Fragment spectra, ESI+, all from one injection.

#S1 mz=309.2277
(99.0805, 4.40) C6H11O+,(115.0756, 4.54) C6H11O2+,(117.0911, 100.00) C6H13O2+,(131.1076, 4.38) C7H15O2+,(138.1368, 3.77),(175.1330, 22.52) C9H19O3+,(192.7722, 4.53),(193.1438, 4.77) C9H21O4+,(214.0587, 4.25),(290.9562, 5.46)
Call: Ion C15H33O6+, likely [M+H]+ of C15H32O6; structure open. RT 167 s.
Structure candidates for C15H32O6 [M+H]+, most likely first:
  PPG (5), CC(O)COC(C)COC(C)COC(C)COC(C)CO 0.20
  OCCCOCCCOCCCOCCCOCCCO 0.10
  CC(O)COCC(C)OC(C)COCC(C)OC(C)CO 0.08
  CC(O)COC(C)COCC(C)OCC(C)OCC(C)O 0.05
  CC(O)COCC(C)OCC(C)OCC(C)OCC(C)O (in silico) 0.03
  not listed 0.54

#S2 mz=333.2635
(79.0545, 7.20) C6H7+,(81.0701, 46.83) C6H9+,(83.0858, 8.72) C6H11+,(93.0699, 12.07) C7H9+,(95.0856, 55.18) C7H11+,(97.1012, 7.73) C7H13+,(105.0701, 5.72) C8H9+,(107.0856, 12.82) C8H11+,(109.1013, 35.79) C8H13+,(119.0858, 6.47) C9H11+,(121.1012, 17.90),(123.1168, 21.86) C9H15+,(131.0858, 5.93) C10H11+,(133.1011, 9.85) C10H13+,(135.1169, 18.10) C10H15+,(137.1324, 10.30) C10H17+,(145.1012, 5.45) C11H13+,(147.1167, 11.13) C11H15+,(149.1324, 7.23) C11H17+,(159.1173, 5.71) C12H15+,(161.1326, 11.69) C12H17+,(165.1278, 5.26) C11H17O+,(173.1328, 6.93) C13H17+,(223.1694, 4.90),(243.2107, 13.73) C18H27+ (H10O5 lost),(261.2213, 32.01) C18H29O+ (H8O4 lost),(279.2317, 100.00) C18H31O2+ (3 H2O lost),(297.2425, 10.06) C18H33O3+ (2 H2O lost)
Call: Ion C18H37O5+, likely [M+H]+ of C18H36O5; structure open. RT 223 s.

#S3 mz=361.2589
(81.0701, 32.96) C6H9+,(83.0858, 43.07) C6H11+,(85.0650, 21.30) C5H9O+,(93.0700, 38.62) C7H9+,(95.0491, 17.37) C6H7O+,(95.0856, 19.45) C7H11+,(97.1011, 18.48) C7H13+,(107.0858, 24.10) C8H11+,(109.1014, 19.29) C8H13+,(111.0804, 23.82) C7H11O+,(121.1012, 39.89),(125.0962, 91.85) C8H13O+,(129.0910, 33.18) C7H13O2+,(133.1013, 19.95) C10H13+,(139.1117, 32.81) C9H15O+,(145.1013, 26.12) C11H13+,(147.1170, 23.23) C11H15+,(149.0964, 33.52) C10H13O+,(155.1070, 20.20) C9H15O2+,(185.1176, 25.98) C10H17O3+,(203.1278, 18.81) C10H19O4+,(217.1435, 21.39) C11H21O4+,(223.1329, 20.18),(257.1907, 18.02) C18H25O+,(275.2004, 100.00) C18H27O2+ (CH10O4 lost),(293.2112, 96.29) C18H29O3+ (CH8O3 lost),(307.2271, 36.47) C19H31O3+ (3 H2O lost),(325.2375, 37.94) C19H33O4+ (2 H2O lost)
Call: Ion C19H37O6+, likely [M+H]+ of C19H36O6; structure open. RT 224 s.

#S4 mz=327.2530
(79.0545, 26.39) C6H7+,(81.0701, 50.10) C6H9+,(83.0857, 10.90) C6H11+,(85.0649, 15.81) C5H9O+,(91.0542, 14.17) C7H7+,(93.0700, 55.62) C7H9+,(95.0856, 53.27) C7H11+,(97.0648, 13.54) C6H9O+,(97.1013, 18.13) C7H13+,(105.0700, 9.90) C8H9+,(107.0856, 42.70) C8H11+,(109.1012, 27.27) C8H13+,(119.0855, 13.28) C9H11+,(121.1012, 100.00),(125.0961, 20.56) C8H13O+,(131.0855, 12.54) C10H11+,(133.1011, 17.65) C10H13+,(135.1169, 67.63) C10H15+,(139.1119, 23.78) C9H15O+,(145.1012, 10.17) C11H13+,(147.1169, 12.57) C11H15+,(149.1327, 23.06) C11H17+,(159.1168, 11.06) C12H15+,(203.1275, 14.09),(241.1951, 11.26),(259.2055, 36.62),(277.2161, 77.15),(295.2267, 19.07)
Call: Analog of FA 18:1;O2; mass difference +12.0000, +C. Ion C19H35O4+, neutral C19H34O4. The scaffold is a hypothesis. RT 250 s.

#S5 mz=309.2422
(79.0545, 40.19) C6H7+,(81.0701, 100.00) C6H9+,(83.0858, 16.77) C6H11+,(85.0650, 22.00) C5H9O+,(91.0542, 25.15) C7H7+,(93.0700, 67.48) C7H9+,(95.0856, 64.16) C7H11+,(97.0650, 16.27) C6H9O+,(99.0805, 33.69) C6H11O+,(105.0699, 30.08) C8H9+,(107.0857, 51.07) C8H11+,(109.1013, 22.39) C8H13+,(111.0807, 16.77) C7H11O+,(119.0856, 26.00) C9H11+,(121.1013, 80.81),(125.0963, 47.44) C8H13O+,(133.1015, 28.27) C10H13+,(135.1169, 93.70) C10H15+,(145.1011, 17.10) C11H13+,(147.1171, 40.01) C11H15+,(149.1328, 35.74) C11H17+,(159.1171, 25.61) C12H15+,(161.1328, 21.90) C12H17+,(241.1964, 16.80) C18H25+ (CH8O3 lost),(259.2057, 26.42) C18H27O+ (CH6O2 lost),(277.2162, 76.27) C18H29O2+ (CH4O lost),(291.2306, 22.33) C19H31O2+ (H2O lost),(309.2424, 53.86) C19H33O3+ precursor
Call: Ion formula C19H33O3+; adduct and structure open. RT 250 s.

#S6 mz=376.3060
(81.0702, 29.00) C6H9+,(93.0700, 11.41) C7H9+,(95.0858, 12.83) C7H11+,(97.1005, 6.16) C7H13+,(99.0805, 11.83) C6H11O+,(107.0856, 11.60) C8H11+,(109.1013, 12.61) C8H13+,(121.1015, 65.58),(133.1014, 7.51) C10H13+,(135.1169, 51.51) C10H15+,(139.1116, 11.41) C9H15O+,(145.1011, 6.39) C11H13+,(147.1171, 7.10) C11H15+,(149.1325, 12.16) C11H17+,(161.1326, 6.41) C12H17+,(173.1325, 6.96) C13H17+,(177.1271, 7.59) C12H17O+,(195.1384, 11.08) C12H19O2+,(203.1285, 9.43) C10H19O4+,(241.1945, 8.07),(259.2057, 31.27) C18H27O+,(277.2158, 100.00) C18H29O2+ (C2H13NO3 lost),(291.2314, 29.39) C19H31O2+ (CH11NO3 lost),(295.2261, 47.27) C18H31O3+ (C2H11NO2 lost),(309.2420, 36.52) C19H33O3+ (CH9NO2 lost),(327.2527, 33.25) C19H35O4+ (CH7NO lost),(345.2624, 8.12) C19H37O5+ (CH5N lost),(359.1516, 6.75)
Call: Ion C20H42NO5+, likely [M+NH4]+ of C20H38O5; structure open. Likely class: Fatty Acyls. RT 250 s.

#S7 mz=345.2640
(79.0545, 25.54) C6H7+,(81.0701, 64.45) C6H9+,(85.0650, 15.64) C5H9O+,(91.0543, 11.39) C7H7+,(93.0700, 52.49) C7H9+,(95.0856, 49.85) C7H11+,(97.1013, 13.89) C7H13+,(99.0805, 22.45) C6H11O+,(105.0699, 10.55) C8H9+,(107.0856, 42.58) C8H11+,(109.1013, 26.83) C8H13+,(119.0855, 13.84) C9H11+,(121.1012, 100.00),(125.0962, 18.82) C8H13O+,(131.0857, 14.42) C10H11+,(133.1013, 18.86) C10H13+,(135.1169, 73.29) C10H15+,(139.1118, 26.25) C9H15O+,(145.1014, 13.09) C11H13+,(147.1170, 16.77) C11H15+,(149.1327, 27.17) C11H17+,(159.1170, 14.10) C12H15+,(241.1955, 13.49) C18H25+,(259.2057, 36.25) C18H27O+ (CH10O4 lost),(277.2162, 71.34) C18H29O2+ (CH8O3 lost),(291.2321, 13.12) C19H31O2+ (3 H2O lost),(295.2265, 14.43) C18H31O3+ (CH6O2 lost),(309.2422, 19.92) C19H33O3+ (2 H2O lost)
Call: Ion formula C19H37O5+; adduct and structure open. RT 251 s.

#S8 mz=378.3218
(81.0700, 12.85) C6H9+,(91.0532, 2.30),(95.0856, 12.08) C7H11+,(109.1013, 16.75) C8H13+,(121.1015, 2.53),(123.1166, 5.29) C9H15+,(131.1164, 2.19),(133.1016, 2.78),(135.1177, 4.57) C10H15+,(147.1169, 9.16) C11H15+,(149.1323, 2.83),(151.1117, 2.60),(173.1335, 2.39),(243.2108, 10.31),(261.2217, 24.60) C18H29O+,(279.2320, 100.00) C18H31O2+ (C2H13NO3 lost),(279.2604, 4.61),(297.2425, 32.57) C18H33O3+ (C2H11NO2 lost),(311.2582, 5.43) C19H35O3+ (CH9NO2 lost),(329.2699, 10.73) C19H37O4+ (CH7NO lost),(347.2805, 3.48)
Call: Ion C20H44NO5+, likely [M+NH4]+ of C20H40O5; structure open. Likely class: Fatty Acyls. RT 261 s.

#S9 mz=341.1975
(83.0495, 9.31) C5H7O+,(101.0601, 7.83) C5H9O2+,(107.0493, 35.01) C7H7O+,(119.0706, 6.04) C5H11O3+,(149.0601, 32.42) C9H9O2+,(161.0816, 2.48),(163.1122, 23.61) C11H15O+,(267.1231, 100.00) C14H19O5+ (C4H10O lost),(285.1336, 4.77) C14H21O6+ (C4H8 lost),(323.1852, 15.06) C18H27O5+ (H2O lost)
Call: Ion C18H29O6+, likely [M+H]+ of C18H28O6; structure open. RT 276 s.
Structure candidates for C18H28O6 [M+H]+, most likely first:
  CC(C)(C)c1cc(CCC(=O)OCC(CO)(CO)CO)ccc1O (in silico) 0.21
  not listed 0.79

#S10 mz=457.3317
(81.0701, 16.44) C6H9+,(83.0855, 6.86) C6H11+,(93.0700, 18.23) C7H9+,(95.0856, 15.49) C7H11+,(97.1013, 19.86) C7H13+,(107.0856, 22.73) C8H11+,(109.1013, 16.83) C8H13+,(119.0857, 6.78) C9H11+,(121.1015, 18.80),(133.1011, 6.18) C10H13+,(135.0437, 5.79) C8H7O2+,(151.0755, 6.48) C9H11O2+,(161.0960, 7.15) C11H13O+,(177.1638, 7.17) C13H21+,(233.1542, 8.09) C15H21O2+,(245.1535, 18.08) C16H21O2+,(261.1488, 20.36) C16H21O3+,(263.1636, 39.11) C16H23O3+,(311.2010, 18.76) C21H27O2+,(313.2170, 7.11) C21H29O2+,(325.2168, 12.85) C22H29O2+,(337.2148, 22.30),(343.2267, 48.02) C22H31O3+,(355.2272, 97.61) C23H31O3+,(357.2416, 6.41) C23H33O3+,(421.3106, 6.46) C29H41O2+ (2 H2O lost),(439.3207, 62.16) C29H43O3+ (H2O lost),(457.3326, 100.00) C29H45O4+ precursor
Call: Ion formula C29H45O4+; adduct and structure open. RT 290 s.

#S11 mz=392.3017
(81.0702, 17.36) C6H9+,(95.0855, 14.72) C7H11+,(107.0856, 10.36) C8H11+,(109.1012, 14.38) C8H13+,(121.1013, 17.37),(131.0854, 10.05) C10H11+,(133.1013, 14.22) C10H13+,(135.1168, 8.74) C10H15+,(139.1122, 7.53) C9H15O+,(145.1016, 8.80) C11H13+,(147.1171, 10.16) C11H15+,(149.0966, 10.88) C10H13O+,(153.0911, 11.47) C9H13O2+,(159.1169, 10.45) C12H15+,(167.1068, 11.32) C10H15O2+,(173.1327, 8.57) C13H17+,(203.1281, 8.98) C10H19O4+,(217.1435, 7.61) C11H21O4+,(229.1955, 9.75) C17H25+,(239.1788, 9.23),(247.2048, 9.84) C17H27O+,(257.1902, 21.56),(265.2166, 8.65) C17H29O2+,(275.2007, 100.00) C18H27O2+,(289.2162, 14.90) C19H29O2+,(293.2112, 97.46) C18H29O3+ (C2H13NO3 lost),(307.2268, 28.12) C19H31O3+ (CH11NO3 lost),(325.2378, 41.75) C19H33O4+ (CH9NO2 lost)
Call: Ion C20H42NO6+, likely [M+NH4]+ of C20H38O6; structure open. RT 295 s.
Structure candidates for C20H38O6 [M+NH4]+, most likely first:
  Dimethyl (+/-)-phloionate, COC(=O)CCCCCCCC(O)C(O)CCCCCCCC(=O)OC 0.20
  not listed 0.80

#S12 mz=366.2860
(75.0444, 24.66) C3H7O2+,(81.0702, 8.65) C6H9+,(83.0857, 10.27) C6H11+,(85.1015, 10.06) C6H13+,(87.0436, 2.01),(95.0856, 30.54) C7H11+,(101.0598, 2.60),(109.1013, 23.03) C8H13+,(123.1170, 3.41),(131.0704, 21.68) C6H11O3+,(145.8560, 2.43),(166.0157, 2.08),(183.1745, 34.13) C12H23O+,(197.2177, 2.15),(201.1845, 4.01) C12H25O2+,(228.1530, 2.07),(257.2113, 87.21) C15H29O3+,(331.2483, 100.00) C18H35O5+ (H2O + NH3 lost)
Call: Ion C18H40NO6+, likely [M+NH4]+ of C18H36O6; structure open. RT 301 s.
Structure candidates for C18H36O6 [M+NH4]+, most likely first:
  [3-(2,3-dihydroxypropoxy)-2-hydroxypropyl] dodecanoate, CCCCCCCCCCCC(=O)OCC(O)COCC(O)CO 0.46
  [2-(2,3-dihydroxypropoxy)-3-hydroxypropyl] dodecanoate, CCCCCCCCCCCC(=O)OCC(CO)OCC(O)CO 0.04
  not listed 0.50

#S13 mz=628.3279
(107.0493, 32.25) C7H7O+,(117.0701, 7.51) C9H9+,(131.0491, 8.01) C9H7O+,(133.0649, 22.38) C9H9O+,(145.0653, 9.49) C10H9O+,(147.0807, 15.70) C10H11O+,(187.1120, 40.23) C13H15O+,(211.0760, 15.47) C14H11O2+,(223.0757, 39.16) C15H11O2+,(224.0836, 12.56) C15H12O2+•,(225.0916, 10.66) C15H13O2+,(237.0909, 12.94) C16H13O2+,(239.0707, 21.30) C15H11O3+,(249.0915, 10.82) C17H13O2+,(277.1228, 10.94) C19H17O2+,(279.1383, 23.11) C19H19O2+,(281.1177, 13.39) C18H17O3+,(291.1381, 9.08) C20H19O2+,(293.1542, 8.86) C20H21O2+,(295.1333, 9.38) C19H19O3+,(305.1540, 25.29) C21H21O2+,(371.1652, 8.14) C25H23O3+,(398.1892, 13.05) C27H26O3+•,(399.1593, 15.82) C26H23O4+,(400.1651, 17.46) C26H24O4+•,(547.2859, 7.07) C37H39O4+ (CH7NO3 lost),(557.2698, 22.50) C38H37O4+ (H9NO3 lost),(575.2797, 100.00) C38H39O5+ (2 H2O + NH3 lost)
Call: Ion C38H46NO7+, likely [M+NH4]+ of C38H42O7; structure open. RT 304 s.
Structure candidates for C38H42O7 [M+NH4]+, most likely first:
  Oc1ccc(C=CC(C(O)CCCc2ccc(O)cc2)C2C(O)CC(CCc3ccc(O)cc3)OC2c2ccc(O)cc2)cc1 0.11
  not listed 0.89

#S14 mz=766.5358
(81.0699, 5.39) C6H9+,(85.1015, 7.18) C6H13+,(86.0967, 19.78) C5H12N+,(87.0443, 19.37) C4H7O2+,(89.0599, 48.90),(95.0855, 5.43) C7H11+,(121.0649, 9.25) C8H9O+,(133.0863, 40.99),(177.1117, 6.56),(184.0738, 100.00) C5H15NO4P+,(207.8953, 4.61),(244.0730, 4.13) C10H15NO4P+,(247.2048, 8.15) C17H27O+,(248.8715, 3.55),(250.0777, 3.62),(291.2317, 15.52) C19H31O2+,(523.6801, 4.15),(577.5198, 25.85) C37H69O4+,(690.5418, 4.45),(766.5379, 6.93) C43H77NO8P+ precursor
Call: Precursor ion composition C43H77NO8P+; no structure assigned. RT 320 s.

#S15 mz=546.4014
(77.0380, 4.84) C6H5+,(85.1014, 21.27) C6H13+,(89.0600, 100.00),(91.0546, 7.37) C7H7+,(93.0702, 7.66) C7H9+,(95.0857, 8.89) C7H11+,(104.1071, 26.58),(105.0698, 5.19) C8H9+,(107.0858, 7.56) C8H11+,(109.1012, 8.44) C8H13+,(121.0648, 53.16) C8H9O+,(133.0860, 60.08),(147.0807, 6.94) C10H11O+,(165.0910, 31.48) C10H13O2+,(177.1122, 23.22),(192.7948, 5.52),(209.1172, 10.70) C12H17O3+,(247.2063, 23.21) C17H27O+,(291.2324, 26.28) C19H31O2+,(403.2330, 13.78) C20H35O8+,(487.2793, 21.65),(529.3736, 23.34) C29H53O8+ (NH3 lost)
Call: Ion formula C29H56NO8+; adduct and structure open. RT 323 s.

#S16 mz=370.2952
(81.0701, 4.88) C6H9+,(85.1014, 15.81) C6H13+,(89.0598, 32.10),(91.0540, 2.77),(93.0701, 18.84) C7H9+,(95.0495, 3.60),(95.0856, 3.77),(107.0857, 3.92),(109.1015, 3.89),(121.0649, 83.54) C8H9O+,(123.1174, 2.33),(133.0859, 19.64),(135.1169, 5.79) C10H15+,(139.0754, 4.57) C8H11O2+,(149.1328, 3.15),(165.0912, 63.96) C10H13O2+,(227.1282, 100.00) C12H19O4+,(261.2218, 4.54) C18H29O+,(282.8496, 2.48),(328.0820, 2.44),(329.9332, 2.29),(335.2952, 5.65),(352.2683, 2.68),(353.2665, 2.43)
Call: Ion C21H40NO4+, likely [M+NH4]+ of C21H36O4; structure open. RT 325 s.
Structure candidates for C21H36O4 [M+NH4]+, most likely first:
  CCCCCCC(C)(C)c1ccc(OCCOCCOCCO)cc1 0.29
  not listed 0.71

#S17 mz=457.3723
(81.0702, 19.13) C6H9+,(93.0700, 19.03) C7H9+,(95.0856, 37.16) C7H11+,(105.0700, 16.44) C8H9+,(107.0857, 29.88) C8H11+,(109.1014, 28.93) C8H13+,(119.0857, 41.92) C9H11+,(121.1014, 33.79),(123.1170, 10.51) C9H15+,(133.1014, 46.29) C10H13+,(135.1170, 22.61) C10H15+,(147.1172, 25.29) C11H15+,(149.1326, 20.84) C11H17+,(159.1173, 9.00) C12H15+,(161.1326, 18.55) C12H17+,(163.1487, 26.51) C12H19+,(167.1069, 19.21) C10H15O2+,(177.0914, 10.02) C11H13O2+,(187.1482, 8.96) C14H19+,(189.1641, 69.97) C14H21+,(191.1797, 16.11) C14H23+,(195.1017, 33.37) C11H15O3+,(203.1794, 17.37) C15H23+,(207.1748, 21.09) C14H23O+,(251.1644, 100.00) C15H23O3+,(297.2576, 8.17) C22H33+,(411.3633, 61.38) C29H47O+ (CH2O2 lost),(439.3610, 9.16)
Call: Ion C30H49O3+, likely [M+H]+ of C30H48O3; structure open. Likely class: Prenol lipids. RT 339 s.
Structure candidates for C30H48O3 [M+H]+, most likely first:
  Oleanolic acid, CC1(C)CCC2(C(=O)O)CCC3(C)C(=CCC4C5(C)CCC(O)C(C)(C)C5CCC43C)C2C1 0.30
  Ursolic acid, CC1CCC2(C(=O)O)CCC3(C)C(=CCC4C5(C)CCC(O)C(C)(C)C5CCC43C)C2C1C 0.15
  CC(C)=C1CCC2(C(=O)O)CCC3(C)C(CCC4C5(C)CCC(O)C(C)(C)C5CCC43C)C12 0.08
  28-oxoallobetulin, CC1(C)CCC23CCC4(C)C(CCC5C6(C)CCC(O)C(C)(C)C6CCC54C)C2C1OC3=O 0.04
  Maprounic acid, CC1(C)CCC2(C(=O)O)CC=C3C(C)(CCC4C3(C)CCC3C(C)(C)C(O)CCC43C)C2C1 0.03
  not listed 0.40

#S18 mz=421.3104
(81.0701, 8.14) C6H9+,(83.0857, 16.89) C6H11+,(91.9092, 7.21),(95.0857, 8.32) C7H11+,(107.0855, 4.61) C8H11+,(109.1012, 15.48) C8H13+,(121.1010, 6.00),(123.1176, 3.96) C9H15+,(133.1015, 4.28) C10H13+,(135.1168, 5.57) C10H15+,(137.1326, 4.80) C10H17+,(153.1276, 20.84) C10H17O+,(159.1162, 5.94) C12H15+,(171.1175, 3.87),(173.1330, 7.76) C13H17+,(181.1236, 3.97) C11H17O2+,(185.1334, 3.94) C14H17+,(187.1120, 97.66) C13H15O+,(199.1125, 9.27) C14H15O+,(201.1289, 6.59) C14H17O+,(227.1437, 4.83) C16H19O+,(237.1282, 5.14) C17H17O+,(269.1902, 46.07) C19H25O+,(349.8649, 4.01),(403.3026, 8.58) C29H39O+ (H2O lost),(421.3094, 100.00) C29H41O2+ precursor
Call: Ion formula C29H41O2+; adduct and structure open. RT 342 s.

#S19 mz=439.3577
(81.0702, 2.32),(83.0493, 100.00) C5H7O+,(95.0856, 8.90) C7H11+,(107.0856, 3.52),(109.1015, 3.57),(119.0857, 2.96),(121.1012, 7.20),(123.1168, 5.76) C9H15+,(135.1162, 2.67),(147.1173, 2.06),(177.1636, 11.54) C13H21+,(421.3456, 5.64) C30H45O+ (H2O lost),(439.3564, 22.24) C30H47O2+ precursor
Call: Ion formula C30H47O2+; adduct and structure open. RT 361 s.
Structure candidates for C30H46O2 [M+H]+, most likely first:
  Olean-12-ene-3,11-dione, CC1(C)CCC2(C)CCC3(C)C(=CC(=O)C4C5(C)CCC(=O)C(C)(C)C5CCC43C)C2C1 0.08
  CC1(CO)CCC2(C)CCC3(C)C(=CC(=O)C4C5(C)CC=CC(C)(C)C5CCC43C)C2C1 0.06
  CC(C)=CC(=O)CC(C)C1CCC2(C)C3CCC4C(C)(C)C(=O)CCC45CC35CCC12C 0.04
  not listed 0.82

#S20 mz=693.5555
(84.0156, 3.20),(86.0967, 100.00) C5H12N+,(115.0755, 7.56) C6H11O2+,(199.1817, 6.54) C11H23N2O+,(218.1758, 4.14) C11H24NO3+,(227.1762, 5.25) C12H23N2O2+,(245.1868, 22.75) C12H25N2O3+,(418.2412, 4.32),(421.3799, 16.64) C26H49N2O2+,(422.8810, 4.11),(440.8293, 4.19),(449.3734, 21.41) C27H49N2O3+,(606.4868, 3.88)
Call: Ion C39H73N4O6+, likely [M+H]+ of C39H72N4O6; structure open. RT 364 s.

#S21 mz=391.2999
(81.0700, 2.99) C6H9+,(95.0853, 2.18) C7H11+,(107.0856, 22.88) C8H11+,(109.1012, 2.51) C8H13+,(123.1172, 3.52) C9H15+,(161.1326, 2.89) C12H17+,(177.1638, 20.18) C13H21+,(263.1798, 8.62) C20H23+,(267.2115, 3.23) C20H27+,(289.1955, 8.14) C22H25+,(306.2002, 4.16) C22H26O+•,(307.2057, 3.69) C22H27O+ (C6H12 lost),(314.6743, 2.25),(321.2202, 2.98) C23H29O+ (C5H10 lost),(333.2219, 35.38) C24H29O+ (C4H10 lost),(333.2589, 3.44) C25H33+ (C3H6O lost),(376.2756, 27.88) C27H36O+•,(391.3008, 100.00) C28H39O+ precursor
Call: Level 4: C28H39O+. RT 368 s.

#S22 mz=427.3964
(81.0700, 28.71) C6H9+,(83.0857, 7.64) C6H11+,(93.0700, 8.31) C7H9+,(95.0856, 40.75) C7H11+,(97.1012, 9.99) C7H13+,(109.1014, 27.78) C8H13+,(121.1012, 25.12),(123.1168, 35.13) C9H15+,(134.9615, 5.46),(135.1169, 23.14) C10H15+,(137.1323, 21.98) C10H17+,(149.1325, 9.23) C11H17+,(163.1484, 7.35) C12H19+,(175.1477, 7.91) C13H19+,(179.1795, 11.40) C13H23+,(191.1791, 82.76) C14H23+,(203.1796, 6.87) C15H23+,(217.1954, 25.22) C16H25+,(231.2108, 27.39) C17H27+,(238.8000, 6.48),(263.2389, 17.31) C18H31O+,(378.1253, 6.57),(409.3837, 100.00) C30H49+ (H2O lost),(427.4010, 43.48)
Call: Ion C30H51O+, likely [M+H]+ of C30H50O; structure open. RT 370 s.

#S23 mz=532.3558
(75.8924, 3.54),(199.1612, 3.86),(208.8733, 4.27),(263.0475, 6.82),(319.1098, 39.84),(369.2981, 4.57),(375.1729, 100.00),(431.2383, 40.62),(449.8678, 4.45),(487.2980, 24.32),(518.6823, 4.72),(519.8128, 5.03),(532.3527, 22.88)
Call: No confident match or formula. RT 382 s.

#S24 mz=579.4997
(79.0543, 19.38) C6H7+,(81.0701, 100.00) C6H9+,(83.0857, 58.06) C6H11+,(91.0544, 10.38) C7H7+,(93.0697, 38.79) C7H9+,(95.0856, 98.63) C7H11+,(97.0648, 19.10) C6H9O+,(97.1013, 58.89) C7H13+,(105.0701, 31.52) C8H9+,(107.0857, 28.98) C8H11+,(109.1012, 65.67) C8H13+,(111.1167, 24.93) C8H15+,(119.0857, 20.87) C9H11+,(121.1011, 60.01),(123.1169, 36.11) C9H15+,(133.1015, 31.88) C10H13+,(135.1170, 42.14) C10H15+,(137.1324, 17.26) C10H17+,(147.1168, 27.93) C11H15+,(149.1328, 33.59) C11H17+,(161.1328, 20.54) C12H17+,(163.1488, 27.93) C12H19+,(175.1482, 23.38) C13H19+,(245.2262, 52.29) C18H29+,(263.2370, 72.75) C18H31O+,(281.2474, 38.75) C18H33O2+,(525.4669, 17.93) C36H61O2+ (3 H2O lost),(543.4780, 19.87) C36H63O3+ (2 H2O lost)
Call: Ion formula C36H67O5+; adduct and structure open. This ion alone may not settle the call. RT 382 s.

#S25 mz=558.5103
(81.0702, 27.25) C6H9+,(83.0858, 32.71) C6H11+,(95.0857, 42.63) C7H11+,(97.1014, 43.87) C7H13+,(105.0699, 7.97) C8H9+,(107.0857, 7.78) C8H11+,(109.1013, 23.69) C8H13+,(111.1170, 20.98) C8H15+,(121.1014, 32.81),(123.1171, 7.31) C9H15+,(133.1010, 21.04) C10H13+,(135.1170, 53.47) C10H15+,(137.1326, 18.36) C10H17+,(139.1115, 15.17) C9H15O+,(147.1171, 19.26) C11H15+,(149.1322, 7.28) C11H17+,(151.1119, 17.87) C10H15O+,(151.1478, 16.03) C11H19+,(153.1284, 14.97) C10H17O+,(161.1326, 28.08) C12H17+,(165.1273, 7.82) C11H17O+,(179.1425, 8.65) C12H19O+,(193.1951, 7.92) C14H25+,(217.1953, 100.00) C16H25+,(235.2061, 83.40) C16H27O+,(253.2171, 41.24) C16H29O2+,(267.2322, 14.75) C17H31O2+,(285.2427, 74.85) C17H33O3+
Call: Ion C33H68NO5+, likely [M+NH4]+ of C33H64O5; structure open. RT 415 s.

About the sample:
Organism or sample type: Cucumis melo
Mass spectrometer: Q Exactive
Treatment: Pseudomonas 1606
Material: root
Project: bacterized plants
Keywords: Bacterized plants
